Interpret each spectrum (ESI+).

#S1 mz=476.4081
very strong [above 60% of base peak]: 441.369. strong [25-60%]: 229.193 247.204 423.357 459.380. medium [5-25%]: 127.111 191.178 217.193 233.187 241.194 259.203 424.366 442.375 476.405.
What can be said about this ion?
C30H54NO3+; most likely C30H50O3 as [M+NH4]+. No structure assigned. RT = 631 s.
Peak assignments: 476.405: C30H54NO3+ (precursor); 459.380: C30H51O3+ (loss of NH3); 441.369: C30H49O2+ (loss of H2O + NH3); 259.203: C18H27O+; 247.204: C17H27O+; 241.194: C18H25+; 217.193: C16H25+; 191.178: C14H23+; 127.111: C8H15O+

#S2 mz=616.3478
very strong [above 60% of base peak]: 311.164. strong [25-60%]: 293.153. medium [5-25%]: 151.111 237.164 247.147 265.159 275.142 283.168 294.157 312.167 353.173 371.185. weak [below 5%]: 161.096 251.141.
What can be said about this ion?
C34H50NO9+; most likely C34H46O9 as [M+NH4]+. No structure assigned. RT = 596 s.
Peak assignments: 371.185: C22H27O5+; 353.173: C22H25O4+; 311.164: C20H23O3+; 293.153: C20H21O2+; 283.168: C19H23O2+; 275.142: C20H19O+; 265.159: C19H21O+; 251.141: C18H19O+; 247.147: C19H19+; 237.164: C18H21+; 161.096: C11H13O+; 151.111: C10H15O+

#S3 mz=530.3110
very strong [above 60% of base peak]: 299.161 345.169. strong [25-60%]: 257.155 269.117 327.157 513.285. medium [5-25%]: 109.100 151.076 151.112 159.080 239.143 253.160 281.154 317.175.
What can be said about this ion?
C30H44NO7+; most likely C30H40O7 as [M+NH4]+. No structure assigned. Likely class: Prenol lipids. RT = 614 s.
Peak assignments: 513.285: C30H41O7+ (loss of NH3); 345.169: C20H25O5+ (loss of C10H19NO2); 327.157: C20H23O4+; 317.175: C19H25O4+; 299.161: C19H23O3+; 281.154: C19H21O2+; 269.117: C17H17O3+; 239.143: C17H19O+; 159.080: C11H11O+; 151.112: C10H15O+; 109.100: C8H13+

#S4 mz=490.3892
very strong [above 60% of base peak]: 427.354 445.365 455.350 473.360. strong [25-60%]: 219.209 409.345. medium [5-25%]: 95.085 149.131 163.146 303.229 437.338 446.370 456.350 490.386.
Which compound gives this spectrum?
Composition C30H52NO4+; not identified further. RT = 637 s.
Peak assignments: 490.386: C30H52NO4+ (precursor); 473.360: C30H49O4+ (loss of NH3); 455.350: C30H47O3+ (loss of H2O + NH3); 445.365: C29H49O3+ (loss of CH3NO); 437.338: C30H45O2+ (loss of 2 H2O + NH3); 427.354: C29H47O2+ (loss of CH5NO2); 409.345: C29H45O+ (loss of CH7NO3); 303.229: C20H31O2+ (loss of C10H21NO2); 219.209: C16H27+; 95.085: C7H11+

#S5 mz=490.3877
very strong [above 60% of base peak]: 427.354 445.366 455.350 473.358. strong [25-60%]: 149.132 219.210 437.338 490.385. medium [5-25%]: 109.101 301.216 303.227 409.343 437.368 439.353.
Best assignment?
Composition C30H52NO4+; not identified further. RT = 635 s.
Peak assignments: 490.385: C30H52NO4+ (precursor); 473.358: C30H49O4+ (loss of NH3); 455.350: C30H47O3+ (loss of H2O + NH3); 445.366: C29H49O3+ (loss of CH3NO); 437.338: C30H45O2+ (loss of 2 H2O + NH3); 427.354: C29H47O2+ (loss of CH5NO2); 409.343: C29H45O+ (loss of CH7NO3); 301.216: C20H29O2+ (loss of C10H23NO2); 219.210: C16H27+; 109.101: C8H13+

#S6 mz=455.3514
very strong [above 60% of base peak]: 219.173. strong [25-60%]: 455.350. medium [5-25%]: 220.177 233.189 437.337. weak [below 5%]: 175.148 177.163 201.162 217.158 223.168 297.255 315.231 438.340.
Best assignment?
Composition C30H47O3+; not identified further. RT = 625 s.
Peak assignments: 455.350: C30H47O3+ (precursor); 437.337: C30H45O2+ (loss of H2O); 233.189: C16H25O+; 219.173: C15H23O+; 201.162: C15H21+; 177.163: C13H21+

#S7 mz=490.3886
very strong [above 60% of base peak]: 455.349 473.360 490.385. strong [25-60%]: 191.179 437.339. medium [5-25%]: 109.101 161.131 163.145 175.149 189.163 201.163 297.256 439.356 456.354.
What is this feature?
C30H52NO4+; most likely C30H48O4 as [M+NH4]+. No structure assigned. RT = 619 s.
Peak assignments: 490.385: C30H52NO4+ (precursor); 473.360: C30H49O4+ (loss of NH3); 455.349: C30H47O3+ (loss of H2O + NH3); 437.339: C30H45O2+ (loss of 2 H2O + NH3); 297.256: C22H33+ (loss of C8H19NO4); 201.163: C15H21+; 191.179: C14H23+; 189.163: C14H21+; 109.101: C8H13+

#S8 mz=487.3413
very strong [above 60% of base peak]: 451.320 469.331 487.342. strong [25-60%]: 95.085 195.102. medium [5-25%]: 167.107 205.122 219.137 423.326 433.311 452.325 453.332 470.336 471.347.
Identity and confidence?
Composition C30H47O5+; not identified further. RT = 590 s.
Peak assignments: 487.342: C30H47O5+ (precursor); 469.331: C30H45O4+ (loss of H2O); 451.320: C30H43O3+ (loss of 2 H2O); 423.326: C29H43O2+ (loss of CH2O2 + H2O); 219.137: C14H19O2+; 205.122: C13H17O2+; 195.102: C11H15O3+; 167.107: C10H15O2+; 95.085: C7H11+

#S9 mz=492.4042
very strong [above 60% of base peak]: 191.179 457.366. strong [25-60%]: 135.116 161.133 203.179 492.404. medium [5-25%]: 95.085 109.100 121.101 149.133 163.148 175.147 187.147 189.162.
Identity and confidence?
Composition C30H54NO4+; not identified further. RT = 608 s.
Peak assignments: 492.404: C30H54NO4+ (precursor); 457.366: C30H49O3+ (loss of H2O + NH3); 203.179: C15H23+; 191.179: C14H23+; 189.162: C14H21+; 187.147: C14H19+; 175.147: C13H19+; 163.148: C12H19+; 135.116: C10H15+; 109.100: C8H13+; 95.085: C7H11+

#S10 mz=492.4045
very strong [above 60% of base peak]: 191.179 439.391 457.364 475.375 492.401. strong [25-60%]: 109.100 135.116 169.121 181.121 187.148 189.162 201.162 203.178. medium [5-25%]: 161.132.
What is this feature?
Composition C30H54NO4+; not identified further. RT = 648 s.
Peak assignments: 492.401: C30H54NO4+ (precursor); 475.375: C30H51O4+ (loss of NH3); 457.364: C30H49O3+ (loss of H2O + NH3); 203.178: C15H23+; 201.162: C15H21+; 191.179: C14H23+; 189.162: C14H21+; 187.148: C14H19+; 181.121: C11H17O2+; 169.121: C10H17O2+; 135.116: C10H15+; 109.100: C8H13+

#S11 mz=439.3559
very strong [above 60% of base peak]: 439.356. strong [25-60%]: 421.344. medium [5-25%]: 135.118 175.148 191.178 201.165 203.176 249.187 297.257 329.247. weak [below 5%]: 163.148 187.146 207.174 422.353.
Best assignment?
Composition C30H47O2+; not identified further. RT = 608 s.
Peak assignments: 439.356: C30H47O2+ (precursor); 422.353: C30H46O+•; 421.344: C30H45O+ (loss of H2O); 329.247: C22H33O2+ (loss of C8H14); 297.257: C22H33+ (loss of C8H14O2); 207.174: C14H23O+; 191.178: C14H23+; 175.148: C13H19+; 163.148: C12H19+

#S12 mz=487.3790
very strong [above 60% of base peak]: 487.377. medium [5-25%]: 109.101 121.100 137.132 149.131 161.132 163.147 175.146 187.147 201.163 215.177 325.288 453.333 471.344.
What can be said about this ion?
Composition C31H51O4+; not identified further. RT = 625 s.
Peak assignments: 487.377: C31H51O4+ (precursor); 471.344: C30H47O4+ (loss of CH4); 453.333: C30H45O3+ (loss of CH6O); 325.288: C24H37+ (loss of C7H14O4); 215.177: C16H23+; 201.163: C15H21+; 187.147: C14H19+; 175.146: C13H19+; 163.147: C12H19+; 137.132: C10H17+; 109.101: C8H13+

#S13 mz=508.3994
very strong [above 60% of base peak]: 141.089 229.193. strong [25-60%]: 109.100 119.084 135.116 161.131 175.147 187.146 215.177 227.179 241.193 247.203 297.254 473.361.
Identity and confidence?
C30H54NO5+; most likely C30H50O5 as [M+NH4]+. No structure assigned. RT = 632 s.
Peak assignments: 473.361: C30H49O4+ (loss of H2O + NH3); 247.203: C17H27O+; 241.193: C18H25+; 229.193: C17H25+; 227.179: C17H23+; 215.177: C16H23+; 175.147: C13H19+; 135.116: C10H15+; 119.084: C9H11+; 109.100: C8H13+

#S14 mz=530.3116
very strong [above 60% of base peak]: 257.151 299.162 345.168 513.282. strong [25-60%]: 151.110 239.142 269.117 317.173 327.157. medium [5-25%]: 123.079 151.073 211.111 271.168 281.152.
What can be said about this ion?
C30H44NO7+; most likely C30H40O7 as [M+NH4]+. No structure assigned. RT = 637 s.
Peak assignments: 513.282: C30H41O7+ (loss of NH3); 345.168: C20H25O5+ (loss of C10H19NO2); 327.157: C20H23O4+; 317.173: C19H25O4+; 299.162: C19H23O3+; 281.152: C19H21O2+; 271.168: C18H23O2+; 269.117: C17H17O3+; 257.151: C17H21O2+; 239.142: C17H19O+; 211.111: C15H15O+; 151.110: C10H15O+; 123.079: C8H11O+

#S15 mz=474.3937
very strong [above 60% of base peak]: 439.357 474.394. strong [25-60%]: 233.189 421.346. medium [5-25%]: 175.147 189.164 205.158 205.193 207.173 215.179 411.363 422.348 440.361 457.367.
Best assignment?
C30H52NO3+; most likely C30H48O3 as [M+NH4]+. No structure assigned. RT = 603 s.
Peak assignments: 474.394: C30H52NO3+ (precursor); 457.367: C30H49O3+ (loss of NH3); 439.357: C30H47O2+ (loss of H2O + NH3); 421.346: C30H45O+ (loss of 2 H2O + NH3); 233.189: C16H25O+; 215.179: C16H23+; 207.173: C14H23O+; 205.193: C15H25+; 205.158: C14H21O+; 175.147: C13H19+

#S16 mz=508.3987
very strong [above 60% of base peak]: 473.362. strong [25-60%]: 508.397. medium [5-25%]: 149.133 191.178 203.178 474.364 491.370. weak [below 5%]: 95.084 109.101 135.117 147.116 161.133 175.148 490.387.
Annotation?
C30H54NO5+; most likely C30H50O5 as [M+NH4]+. No structure assigned. RT = 601 s.
Peak assignments: 508.397: C30H54NO5+ (precursor); 491.370: C30H51O5+ (loss of NH3); 490.387: C30H52NO4+ (loss of H2O); 473.362: C30H49O4+ (loss of H2O + NH3); 203.178: C15H23+; 191.178: C14H23+; 175.148: C13H19+; 147.116: C11H15+; 109.101: C8H13+; 95.084: C7H11+

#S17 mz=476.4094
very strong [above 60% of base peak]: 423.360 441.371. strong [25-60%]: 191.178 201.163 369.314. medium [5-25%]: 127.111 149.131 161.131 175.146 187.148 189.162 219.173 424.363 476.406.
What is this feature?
C30H54NO3+; most likely C30H50O3 as [M+NH4]+. No structure assigned. RT = 618 s.
Peak assignments: 476.406: C30H54NO3+ (precursor); 441.371: C30H49O2+ (loss of H2O + NH3); 423.360: C30H47O+ (loss of 2 H2O + NH3); 219.173: C15H23O+; 201.163: C15H21+; 191.178: C14H23+; 189.162: C14H21+; 187.148: C14H19+; 175.146: C13H19+; 127.111: C8H15O+

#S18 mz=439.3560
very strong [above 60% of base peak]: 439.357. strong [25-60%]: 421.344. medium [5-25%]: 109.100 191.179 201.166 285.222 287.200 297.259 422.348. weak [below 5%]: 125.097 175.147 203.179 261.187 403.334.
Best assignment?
Composition C30H47O2+; not identified further. RT = 593 s.
Peak assignments: 439.357: C30H47O2+ (precursor); 421.344: C30H45O+ (loss of H2O); 403.334: C30H43+ (loss of 2 H2O); 287.200: C19H27O2+ (loss of C11H20); 285.222: C20H29O+ (loss of C10H18O); 203.179: C15H23+; 191.179: C14H23+; 175.147: C13H19+; 109.100: C8H13+

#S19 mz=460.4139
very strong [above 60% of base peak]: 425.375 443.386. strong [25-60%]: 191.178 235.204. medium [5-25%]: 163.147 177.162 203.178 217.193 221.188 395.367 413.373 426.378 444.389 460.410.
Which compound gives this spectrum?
Composition C30H54NO2+; not identified further. RT = 628 s.
Peak assignments: 460.410: C30H54NO2+ (precursor); 443.386: C30H51O2+ (loss of NH3); 425.375: C30H49O+ (loss of H2O + NH3); 395.367: C29H47+ (loss of CH7NO2); 235.204: C16H27O+; 221.188: C15H25O+; 217.193: C16H25+; 203.178: C15H23+; 191.178: C14H23+; 177.162: C13H21+; 163.147: C12H19+

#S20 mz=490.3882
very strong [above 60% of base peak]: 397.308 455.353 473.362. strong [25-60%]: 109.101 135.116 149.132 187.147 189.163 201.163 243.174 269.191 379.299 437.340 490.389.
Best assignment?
C30H52NO4+; most likely C30H48O4 as [M+NH4]+. No structure assigned. RT = 603 s.
Peak assignments: 490.389: C30H52NO4+ (precursor); 473.362: C30H49O4+ (loss of NH3); 437.340: C30H45O2+ (loss of 2 H2O + NH3); 397.308: C27H41O2+ (loss of C3H11NO2); 379.299: C27H39O+ (loss of C3H13NO3); 243.174: C17H23O+; 201.163: C15H21+; 189.163: C14H21+; 187.147: C14H19+; 135.116: C10H15+; 109.101: C8H13+

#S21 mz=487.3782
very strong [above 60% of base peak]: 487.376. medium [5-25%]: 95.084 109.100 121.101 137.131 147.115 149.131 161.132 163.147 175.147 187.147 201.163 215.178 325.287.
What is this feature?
Composition C31H51O4+; not identified further. RT = 621 s.
Peak assignments: 487.376: C31H51O4+ (precursor); 325.287: C24H37+ (loss of C7H14O4); 215.178: C16H23+; 201.163: C15H21+; 187.147: C14H19+; 175.147: C13H19+; 163.147: C12H19+; 147.115: C11H15+; 137.131: C10H17+; 109.100: C8H13+; 95.084: C7H11+

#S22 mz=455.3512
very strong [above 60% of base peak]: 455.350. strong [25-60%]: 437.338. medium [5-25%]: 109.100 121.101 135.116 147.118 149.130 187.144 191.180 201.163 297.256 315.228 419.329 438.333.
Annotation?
Composition C30H47O3+; not identified further. RT = 617 s.
Peak assignments: 455.350: C30H47O3+ (precursor); 437.338: C30H45O2+ (loss of H2O); 419.329: C30H43O+ (loss of 2 H2O); 297.256: C22H33+ (loss of C8H14O3); 201.163: C15H21+; 191.180: C14H23+; 135.116: C10H15+; 109.100: C8H13+

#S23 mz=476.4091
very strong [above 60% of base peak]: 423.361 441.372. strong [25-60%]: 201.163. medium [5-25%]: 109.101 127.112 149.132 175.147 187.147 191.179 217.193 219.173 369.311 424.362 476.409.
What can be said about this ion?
Composition C30H54NO3+; not identified further. RT = 615 s.
Peak assignments: 476.409: C30H54NO3+ (precursor); 441.372: C30H49O2+ (loss of H2O + NH3); 423.361: C30H47O+ (loss of 2 H2O + NH3); 219.173: C15H23O+; 217.193: C16H25+; 201.163: C15H21+; 191.179: C14H23+; 187.147: C14H19+; 175.147: C13H19+; 127.112: C8H15O+; 109.101: C8H13+

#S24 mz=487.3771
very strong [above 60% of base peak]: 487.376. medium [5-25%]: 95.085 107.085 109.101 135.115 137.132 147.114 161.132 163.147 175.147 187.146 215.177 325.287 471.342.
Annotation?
Composition C31H51O4+; not identified further. RT = 620 s.
Peak assignments: 487.376: C31H51O4+ (precursor); 471.342: C30H47O4+ (loss of CH4); 325.287: C24H37+ (loss of C7H14O4); 187.146: C14H19+; 175.147: C13H19+; 163.147: C12H19+; 137.132: C10H17+; 109.101: C8H13+; 107.085: C8H11+; 95.085: C7H11+

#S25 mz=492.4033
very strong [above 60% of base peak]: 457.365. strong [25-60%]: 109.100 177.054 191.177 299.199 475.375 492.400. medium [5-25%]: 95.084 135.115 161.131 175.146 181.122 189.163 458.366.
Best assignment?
C30H54NO4+; most likely C30H50O4 as [M+NH4]+. No structure assigned. RT = 645 s.
Peak assignments: 492.400: C30H54NO4+ (precursor); 475.375: C30H51O4+ (loss of NH3); 457.365: C30H49O3+ (loss of H2O + NH3); 191.177: C14H23+; 189.163: C14H21+; 181.122: C11H17O2+; 177.054: C10H9O3+; 135.115: C10H15+; 109.100: C8H13+

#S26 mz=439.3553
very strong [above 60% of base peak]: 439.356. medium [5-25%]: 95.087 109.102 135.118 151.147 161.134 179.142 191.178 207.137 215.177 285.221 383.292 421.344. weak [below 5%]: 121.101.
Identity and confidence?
Composition C30H47O2+; not identified further. RT = 601 s.
Peak assignments: 439.356: C30H47O2+ (precursor); 421.344: C30H45O+ (loss of H2O); 383.292: C26H39O2+ (loss of C4H8); 285.221: C20H29O+ (loss of C10H18O); 207.137: C13H19O2+; 191.178: C14H23+; 179.142: C12H19O+; 151.147: C11H19+

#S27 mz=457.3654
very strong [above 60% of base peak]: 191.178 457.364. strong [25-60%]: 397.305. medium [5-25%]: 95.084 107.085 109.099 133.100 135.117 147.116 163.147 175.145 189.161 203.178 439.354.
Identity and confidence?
Composition C30H49O3+; not identified further. RT = 641 s.
Peak assignments: 457.364: C30H49O3+ (precursor); 439.354: C30H47O2+ (loss of H2O); 203.178: C15H23+; 191.178: C14H23+; 163.147: C12H19+; 147.116: C11H15+; 135.117: C10H15+; 107.085: C8H11+; 95.084: C7H11+

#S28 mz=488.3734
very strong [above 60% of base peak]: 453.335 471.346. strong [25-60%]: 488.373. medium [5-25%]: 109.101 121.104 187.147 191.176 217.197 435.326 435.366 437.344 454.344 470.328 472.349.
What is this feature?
C30H50NO4+; most likely C30H46O4 as [M+NH4]+. No structure assigned. RT = 611 s.
Peak assignments: 488.373: C30H50NO4+ (precursor); 471.346: C30H47O4+ (loss of NH3); 454.344: C30H46O3+•; 453.335: C30H45O3+ (loss of H2O + NH3); 435.326: C30H43O2+ (loss of 2 H2O + NH3); 187.147: C14H19+; 109.101: C8H13+

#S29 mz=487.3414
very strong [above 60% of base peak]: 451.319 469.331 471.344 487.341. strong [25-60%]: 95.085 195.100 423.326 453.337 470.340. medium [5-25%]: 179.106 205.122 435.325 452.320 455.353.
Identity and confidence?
Composition C30H47O5+; not identified further. RT = 588 s.
Peak assignments: 487.341: C30H47O5+ (precursor); 469.331: C30H45O4+ (loss of H2O); 451.319: C30H43O3+ (loss of 2 H2O); 423.326: C29H43O2+ (loss of CH2O2 + H2O); 205.122: C13H17O2+; 195.100: C11H15O3+; 179.106: C11H15O2+; 95.085: C7H11+

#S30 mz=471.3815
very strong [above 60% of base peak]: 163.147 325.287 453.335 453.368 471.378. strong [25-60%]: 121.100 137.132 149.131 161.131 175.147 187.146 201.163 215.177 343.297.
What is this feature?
Composition C31H51O3+; not identified further. Likely class: Steroids and steroid derivatives. RT = 626 s.
Peak assignments: 471.378: C31H51O3+ (precursor); 453.368: C31H49O2+ (loss of H2O); 343.297: C24H39O+ (loss of C7H12O2); 325.287: C24H37+ (loss of C7H14O3); 215.177: C16H23+; 201.163: C15H21+; 187.146: C14H19+; 175.147: C13H19+; 163.147: C12H19+; 137.132: C10H17+

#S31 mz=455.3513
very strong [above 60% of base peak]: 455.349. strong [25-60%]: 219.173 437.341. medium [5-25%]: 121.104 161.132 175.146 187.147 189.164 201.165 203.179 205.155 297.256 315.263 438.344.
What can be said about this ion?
Composition C30H47O3+; not identified further. RT = 633 s.
Peak assignments: 455.349: C30H47O3+ (precursor); 437.341: C30H45O2+ (loss of H2O); 297.256: C22H33+ (loss of C8H14O3); 219.173: C15H23O+; 203.179: C15H23+; 189.164: C14H21+; 187.147: C14H19+
Candidates for C30H46O3 [M+H]+, with the chance of each: 0.15 Elemonic acid, CC(C)=CCCC(C(=O)O)C1CCC2(C)C3=C(CCC12C)C1(C)CCC(=O)C(C)(C)C1CC3; 0.06 Abruslactone A, CC12CC(OC1=O)C1(C)CCC3(C)C(=CCC4C5(C)CCC(O)C(C)(C)C5CCC43C)C1C2; 0.79 other

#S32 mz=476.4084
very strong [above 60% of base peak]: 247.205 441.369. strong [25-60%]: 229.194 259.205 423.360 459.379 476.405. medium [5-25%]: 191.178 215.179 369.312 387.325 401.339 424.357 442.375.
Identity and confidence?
Composition C30H54NO3+; not identified further. RT = 647 s.
Peak assignments: 476.405: C30H54NO3+ (precursor); 459.379: C30H51O3+ (loss of NH3); 441.369: C30H49O2+ (loss of H2O + NH3); 424.357: C29H46NO+ (loss of CH8O2); 423.360: C30H47O+ (loss of 2 H2O + NH3); 401.339: C27H45O2+ (loss of C3H9NO); 387.325: C26H43O2+ (loss of C4H11NO); 259.205: C18H27O+; 247.205: C17H27O+; 229.194: C17H25+; 215.179: C16H23+; 191.178: C14H23+

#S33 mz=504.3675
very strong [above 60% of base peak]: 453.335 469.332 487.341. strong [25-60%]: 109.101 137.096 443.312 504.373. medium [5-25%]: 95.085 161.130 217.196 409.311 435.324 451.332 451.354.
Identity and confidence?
C30H50NO5+; most likely C30H46O5 as [M+NH4]+. No structure assigned. RT = 606 s.
Peak assignments: 487.341: C30H47O5+ (loss of NH3); 469.332: C30H45O4+ (loss of H2O + NH3); 443.312: C28H43O4+ (loss of C2H7NO); 137.096: C9H13O+; 109.101: C8H13+; 95.085: C7H11+

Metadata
Organism: Euphorbia myrsinites
MS platform: Maxis II q-TOF
Preparation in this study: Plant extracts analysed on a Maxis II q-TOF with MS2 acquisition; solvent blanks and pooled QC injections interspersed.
Study design: Untargeted LC-MS/MS profiling of various Euphorbia species and plant parts (stems, trunks, pools) with QC and solvent blank runs. The design compares species, with no intervention.
Project: Various plant parts
